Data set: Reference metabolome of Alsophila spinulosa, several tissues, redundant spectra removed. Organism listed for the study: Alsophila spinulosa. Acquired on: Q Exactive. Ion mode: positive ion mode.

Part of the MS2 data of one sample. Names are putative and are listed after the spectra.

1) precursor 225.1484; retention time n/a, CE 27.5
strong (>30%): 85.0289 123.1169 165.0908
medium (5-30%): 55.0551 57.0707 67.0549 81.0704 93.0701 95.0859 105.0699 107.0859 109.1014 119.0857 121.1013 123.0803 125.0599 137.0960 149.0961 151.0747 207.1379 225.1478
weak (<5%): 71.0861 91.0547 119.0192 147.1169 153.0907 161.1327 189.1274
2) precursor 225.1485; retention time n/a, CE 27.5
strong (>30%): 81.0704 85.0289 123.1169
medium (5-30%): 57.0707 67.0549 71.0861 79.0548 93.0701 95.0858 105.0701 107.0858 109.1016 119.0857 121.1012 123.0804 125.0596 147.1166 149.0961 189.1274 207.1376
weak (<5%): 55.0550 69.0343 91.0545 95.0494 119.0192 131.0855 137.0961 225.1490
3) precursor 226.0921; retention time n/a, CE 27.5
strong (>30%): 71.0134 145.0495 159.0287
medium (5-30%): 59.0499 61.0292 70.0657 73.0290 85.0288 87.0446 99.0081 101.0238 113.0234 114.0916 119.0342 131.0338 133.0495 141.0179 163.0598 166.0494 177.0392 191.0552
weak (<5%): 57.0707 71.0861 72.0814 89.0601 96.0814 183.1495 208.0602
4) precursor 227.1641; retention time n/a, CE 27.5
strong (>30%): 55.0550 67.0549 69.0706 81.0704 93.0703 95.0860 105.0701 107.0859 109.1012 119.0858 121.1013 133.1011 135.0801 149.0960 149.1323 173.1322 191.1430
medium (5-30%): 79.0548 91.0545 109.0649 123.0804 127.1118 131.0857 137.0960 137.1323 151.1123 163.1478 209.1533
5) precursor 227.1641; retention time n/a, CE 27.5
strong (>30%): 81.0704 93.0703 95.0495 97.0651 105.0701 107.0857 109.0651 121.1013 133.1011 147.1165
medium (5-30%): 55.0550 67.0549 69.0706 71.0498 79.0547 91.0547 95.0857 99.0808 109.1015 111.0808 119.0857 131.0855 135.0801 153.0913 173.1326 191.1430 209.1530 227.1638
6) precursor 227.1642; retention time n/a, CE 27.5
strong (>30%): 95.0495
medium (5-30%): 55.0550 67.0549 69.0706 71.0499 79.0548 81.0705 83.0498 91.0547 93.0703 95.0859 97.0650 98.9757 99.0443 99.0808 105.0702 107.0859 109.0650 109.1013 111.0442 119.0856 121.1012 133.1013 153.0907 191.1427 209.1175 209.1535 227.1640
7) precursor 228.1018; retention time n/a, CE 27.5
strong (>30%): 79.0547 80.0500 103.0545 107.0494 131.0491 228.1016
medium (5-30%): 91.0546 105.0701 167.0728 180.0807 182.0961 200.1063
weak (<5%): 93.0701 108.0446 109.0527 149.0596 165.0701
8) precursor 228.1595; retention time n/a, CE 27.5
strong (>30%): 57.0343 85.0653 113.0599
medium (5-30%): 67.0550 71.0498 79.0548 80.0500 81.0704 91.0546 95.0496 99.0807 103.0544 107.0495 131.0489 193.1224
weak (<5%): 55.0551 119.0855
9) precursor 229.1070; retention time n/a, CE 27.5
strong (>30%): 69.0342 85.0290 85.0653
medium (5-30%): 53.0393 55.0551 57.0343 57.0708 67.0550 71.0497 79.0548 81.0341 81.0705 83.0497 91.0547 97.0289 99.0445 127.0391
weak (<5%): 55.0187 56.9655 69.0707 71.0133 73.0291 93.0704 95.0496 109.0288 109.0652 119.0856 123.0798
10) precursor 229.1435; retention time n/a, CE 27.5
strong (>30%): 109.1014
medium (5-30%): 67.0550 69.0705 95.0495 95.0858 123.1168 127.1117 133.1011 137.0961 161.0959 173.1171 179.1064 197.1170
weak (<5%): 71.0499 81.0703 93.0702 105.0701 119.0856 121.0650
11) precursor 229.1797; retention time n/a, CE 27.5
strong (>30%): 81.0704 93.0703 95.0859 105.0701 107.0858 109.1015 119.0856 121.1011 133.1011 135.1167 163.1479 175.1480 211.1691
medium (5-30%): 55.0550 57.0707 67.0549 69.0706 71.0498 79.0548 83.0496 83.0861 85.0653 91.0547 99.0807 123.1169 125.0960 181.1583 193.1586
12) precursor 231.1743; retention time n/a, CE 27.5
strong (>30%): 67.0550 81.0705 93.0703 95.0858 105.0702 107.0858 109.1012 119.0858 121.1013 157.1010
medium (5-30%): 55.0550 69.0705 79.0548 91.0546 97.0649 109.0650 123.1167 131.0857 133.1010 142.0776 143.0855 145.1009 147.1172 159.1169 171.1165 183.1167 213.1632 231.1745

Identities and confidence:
1 (225.1484): Composition C13H21O3+; not identified further. Estimated probability 1.00.
Peak formulas, by exact mass: 55.0551 = C4H7+ | 57.0707 = C4H9+ | 67.0549 = C5H7+ | 81.0704 = C6H9+ | 85.0289 = C4H5O2+ | 93.0701 = C7H9+ | 95.0859 = C7H11+ | 105.0699 = C8H9+ | 107.0859 = C8H11+ | 109.1014 = C8H13+ | 119.0857 = C9H11+ | 121.1013 = C9H13+ | 123.0803 = C8H11O+ | 123.1169 = C9H15+ | 125.0599 = C7H9O2+ | 137.0960 = C9H13O+ (C4H8O2 lost) | 147.1169 = C11H15+ (C2H6O3 lost) | 149.0961 = C10H13O+ (C3H8O2 lost) | 151.0747 = C9H11O2+ (C4H10O lost) | 153.0907 = C9H13O2+ (C4H8O lost) | 161.1327 = C12H17+ (CH2O2 + H2O lost) | 165.0908 = C10H13O2+ (C3H8O lost) | 189.1274 = C13H17O+ (2 H2O lost) | 207.1379 = C13H19O2+ (H2O lost) | 225.1478 = C13H21O3+ precursor
2 (225.1485): Composition C13H21O3+; not identified further. Estimated probability 1.00.
Peak formulas, by exact mass: 57.0707 = C4H9+ | 67.0549 = C5H7+ | 69.0343 = C4H5O+ | 71.0861 = C5H11+ | 79.0548 = C6H7+ | 81.0704 = C6H9+ | 85.0289 = C4H5O2+ | 91.0545 = C7H7+ | 93.0701 = C7H9+ | 95.0494 = C6H7O+ | 95.0858 = C7H11+ | 105.0701 = C8H9+ | 107.0858 = C8H11+ | 109.1016 = C8H13+ | 119.0857 = C9H11+ | 121.1012 = C9H13+ | 123.0804 = C8H11O+ | 123.1169 = C9H15+ | 125.0596 = C7H9O2+ | 147.1166 = C11H15+ (C2H6O3 lost) | 149.0961 = C10H13O+ (C3H8O2 lost) | 189.1274 = C13H17O+ (2 H2O lost) | 207.1376 = C13H19O2+ (H2O lost) | 225.1490 = C13H21O3+ precursor
3 (226.0921): Likely formula C7H12O7 ([M+NH4]+, ion C7H16NO7+). Estimated probability 0.99.
Peak formulas, by exact mass: 59.0499 = C3H7O+ | 61.0292 = C2H5O2+ | 71.0134 = C3H3O2+ | 73.0290 = C3H5O2+ | 85.0288 = C4H5O2+ | 87.0446 = C4H7O2+ | 99.0081 = C4H3O3+ | 101.0238 = C4H5O3+ | 113.0234 = C5H5O3+ | 119.0342 = C4H7O4+ | 131.0338 = C5H7O4+ (C2H9NO3 lost) | 133.0495 = C5H9O4+ (C2H7NO3 lost) | 141.0179 = C6H5O4+ (CH11NO3 lost) | 145.0495 = C6H9O4+ (CH7NO3 lost) | 159.0287 = C6H7O5+ (CH9NO2 lost) | 163.0598 = C6H11O5+ (CH5NO2 lost) | 177.0392 = C6H9O6+ (CH7NO lost) | 191.0552 = C7H11O6+ (H2O + NH3 lost)
Ranked candidates for C7H12O7 [M+NH4]+: 4-o-methyl-alpha-glucuronic acid, COC1C(C(=O)O)OC(O)C(O)C1O (0.08) | (3,4,5-trihydroxy-6-methoxyoxan-2-yl) formate, COC1OC(OC=O)C(O)C(O)C1O (0.05) | methyl beta-glucuronoside, COC1OC(C(=O)O)C(O)C(O)C1O (0.03) | other (0.84)
4 (227.1641): Likely formula C13H22O3 ([M+H]+, ion C13H23O3+).
Peak formulas, by exact mass: 55.0550 = C4H7+ | 67.0549 = C5H7+ | 69.0706 = C5H9+ | 79.0548 = C6H7+ | 81.0704 = C6H9+ | 91.0545 = C7H7+ | 93.0703 = C7H9+ | 95.0860 = C7H11+ | 105.0701 = C8H9+ | 107.0859 = C8H11+ | 109.0649 = C7H9O+ | 109.1012 = C8H13+ | 119.0858 = C9H11+ | 121.1013 = C9H13+ | 123.0804 = C8H11O+ | 127.1118 = C8H15O+ | 131.0857 = C10H11+ (C3H12O3 lost) | 133.1011 = C10H13+ (C3H10O3 lost) | 137.0960 = C9H13O+ (C4H10O2 lost) | 137.1323 = C10H17+ (C3H6O3 lost) | 149.0960 = C10H13O+ (C3H10O2 lost) | 149.1323 = C11H17+ (C2H6O3 lost) | 151.1123 = C10H15O+ (C3H8O2 lost) | 163.1478 = C12H19+ (CH2O2 + H2O lost) | 173.1322 = C13H17+ (3 H2O lost) | 191.1430 = C13H19O+ (2 H2O lost) | 209.1533 = C13H21O2+ (H2O lost)
5 (227.1641): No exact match. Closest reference: Walleminone, C=C1CC(O)C(O)C(C)C(=O)CC2C1CC2(C)C ([M+H]+ 253.1798), shifted by -26.0157 (-C2H2). Formula C13H22O3, [M+H]+. The scaffold is a hypothesis.
Peak formulas, by exact mass: 55.0550 = C4H7+ | 67.0549 = C5H7+ | 69.0706 = C5H9+ | 71.0498 = C4H7O+ | 79.0547 = C6H7+ | 81.0704 = C6H9+ | 91.0547 = C7H7+ | 93.0703 = C7H9+ | 95.0495 = C6H7O+ | 95.0857 = C7H11+ | 97.0651 = C6H9O+ | 99.0808 = C6H11O+ | 105.0701 = C8H9+ | 107.0857 = C8H11+ | 109.0651 = C7H9O+ | 109.1015 = C8H13+ | 111.0808 = C7H11O+ | 119.0857 = C9H11+ | 121.1013 = C9H13+ | 133.1011 = C10H13+ (C3H10O3 lost) | 147.1165 = C11H15+ (C2H8O3 lost) | 153.0913 = C9H13O2+ (C4H10O lost) | 191.1430 = C13H19O+ (2 H2O lost) | 209.1530 = C13H21O2+ (H2O lost) | 227.1638 = C13H23O3+ precursor
6 (227.1642): Likely formula C13H22O3 ([M+H]+, ion C13H23O3+).
Peak formulas, by exact mass: 55.0550 = C4H7+ | 67.0549 = C5H7+ | 69.0706 = C5H9+ | 71.0499 = C4H7O+ | 79.0548 = C6H7+ | 81.0705 = C6H9+ | 83.0498 = C5H7O+ | 91.0547 = C7H7+ | 93.0703 = C7H9+ | 95.0495 = C6H7O+ | 95.0859 = C7H11+ | 97.0650 = C6H9O+ | 99.0443 = C5H7O2+ | 99.0808 = C6H11O+ | 105.0702 = C8H9+ | 107.0859 = C8H11+ | 109.0650 = C7H9O+ | 109.1013 = C8H13+ | 111.0442 = C6H7O2+ | 119.0856 = C9H11+ | 121.1012 = C9H13+ | 133.1013 = C10H13+ (C3H10O3 lost) | 153.0907 = C9H13O2+ (C4H10O lost) | 191.1427 = C13H19O+ (2 H2O lost) | 209.1535 = C13H21O2+ (H2O lost) | 227.1640 = C13H23O3+ precursor
7 (228.1018): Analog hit: 3-phenyl-2-pyrrolylpropanoic acid | O=C(O)C(Cc1ccccc1)n1cccc1 | [M+H]+ | delta +12.0000 | +C. Likely C14H13NO2, observed as [M+H]+. The link is tentative.
Peak formulas, by exact mass: 79.0547 = C6H7+ | 80.0500 = C5H6N+ | 91.0546 = C7H7+ | 93.0701 = C7H9+ | 103.0545 = C8H7+ | 105.0701 = C8H9+ | 107.0494 = C7H7O+ | 131.0491 = C9H7O+ (C5H7NO lost) | 149.0596 = C9H9O2+ (C5H5N lost) | 165.0701 = C13H9+ (CH5NO2 lost) | 180.0807 = C13H10N+ (CH4O2 lost) | 182.0961 = C13H12N+ (CH2O2 lost) | 200.1063 = C13H14NO+ (CO lost) | 228.1016 = C14H14NO2+ precursor
8 (228.1595): Likely formula C12H18O3 ([M+NH4]+, ion C12H22NO3+). Estimated probability 0.97.
Peak formulas, by exact mass: 57.0343 = C3H5O+ | 67.0550 = C5H7+ | 71.0498 = C4H7O+ | 79.0548 = C6H7+ | 81.0704 = C6H9+ | 85.0653 = C5H9O+ | 91.0546 = C7H7+ | 95.0496 = C6H7O+ | 99.0807 = C6H11O+ | 103.0544 = C8H7+ | 107.0495 = C7H7O+ | 113.0599 = C6H9O2+ | 193.1224 = C12H17O2+ (H2O + NH3 lost)
9 (229.1070): Composition C11H17O5+; not identified further.
Peak formulas, by exact mass: 53.0393 = C4H5+ | 55.0551 = C4H7+ | 57.0343 = C3H5O+ | 57.0708 = C4H9+ | 67.0550 = C5H7+ | 69.0342 = C4H5O+ | 71.0497 = C4H7O+ | 73.0291 = C3H5O2+ | 79.0548 = C6H7+ | 81.0341 = C5H5O+ | 81.0705 = C6H9+ | 83.0497 = C5H7O+ | 85.0290 = C4H5O2+ | 85.0653 = C5H9O+ | 91.0547 = C7H7+ | 97.0289 = C5H5O2+ | 99.0445 = C5H7O2+ | 109.0288 = C6H5O2+ | 127.0391 = C6H7O3+
10 (229.1435): Likely formula C12H20O4 ([M+H]+, ion C12H21O4+). Class: Keto acids and derivatives. Estimated probability 0.99.
Peak formulas, by exact mass: 67.0550 = C5H7+ | 69.0705 = C5H9+ | 81.0703 = C6H9+ | 95.0495 = C6H7O+ | 95.0858 = C7H11+ | 109.1014 = C8H13+ | 123.1168 = C9H15+ | 127.1117 = C8H15O+ | 133.1011 = C10H13+ (C2H8O4 lost) | 137.0961 = C9H13O+ (C3H8O3 lost) | 161.0959 = C11H13O+ (CH8O3 lost) | 173.1171 = C9H17O3+ (C3H4O lost) | 179.1064 = C11H15O2+ (CH6O2 lost) | 197.1170 = C11H17O3+ (CH4O lost)
11 (229.1797): Likely formula C13H24O3 ([M+H]+, ion C13H25O3+).
Peak formulas, by exact mass: 55.0550 = C4H7+ | 57.0707 = C4H9+ | 67.0549 = C5H7+ | 69.0706 = C5H9+ | 71.0498 = C4H7O+ | 79.0548 = C6H7+ | 81.0704 = C6H9+ | 83.0496 = C5H7O+ | 83.0861 = C6H11+ | 85.0653 = C5H9O+ | 91.0547 = C7H7+ | 93.0703 = C7H9+ | 95.0859 = C7H11+ | 99.0807 = C6H11O+ | 105.0701 = C8H9+ | 107.0858 = C8H11+ | 109.1015 = C8H13+ | 119.0856 = C9H11+ | 121.1011 = C9H13+ | 123.1169 = C9H15+ | 125.0960 = C8H13O+ | 133.1011 = C10H13+ (C3H12O3 lost) | 135.1167 = C10H15+ (C3H10O3 lost) | 163.1479 = C12H19+ (CH6O3 lost) | 175.1480 = C13H19+ (3 H2O lost) | 181.1583 = C12H21O+ (CH4O2 lost) | 193.1586 = C13H21O+ (2 H2O lost) | 211.1691 = C13H23O2+ (H2O lost)
12 (231.1743): Composition C16H23O+; not identified further. Estimated probability 1.00.
Peak formulas, by exact mass: 55.0550 = C4H7+ | 67.0550 = C5H7+ | 69.0705 = C5H9+ | 79.0548 = C6H7+ | 81.0705 = C6H9+ | 91.0546 = C7H7+ | 93.0703 = C7H9+ | 95.0858 = C7H11+ | 97.0649 = C6H9O+ | 105.0702 = C8H9+ | 107.0858 = C8H11+ | 109.0650 = C7H9O+ | 109.1012 = C8H13+ | 119.0858 = C9H11+ | 121.1013 = C9H13+ | 123.1167 = C9H15+ | 131.0857 = C10H11+ | 133.1010 = C10H13+ (C6H10O lost) | 142.0776 = C11H10+• | 143.0855 = C11H11+ (C5H12O lost) | 145.1009 = C11H13+ (C5H10O lost) | 147.1172 = C11H15+ (C5H8O lost) | 157.1010 = C12H13+ (C4H10O lost) | 159.1169 = C12H15+ (C4H8O lost) | 171.1165 = C13H15+ (C3H8O lost) | 183.1167 = C14H15+ (C2H8O lost) | 213.1632 = C16H21+ (H2O lost) | 231.1745 = C16H23O+ precursor
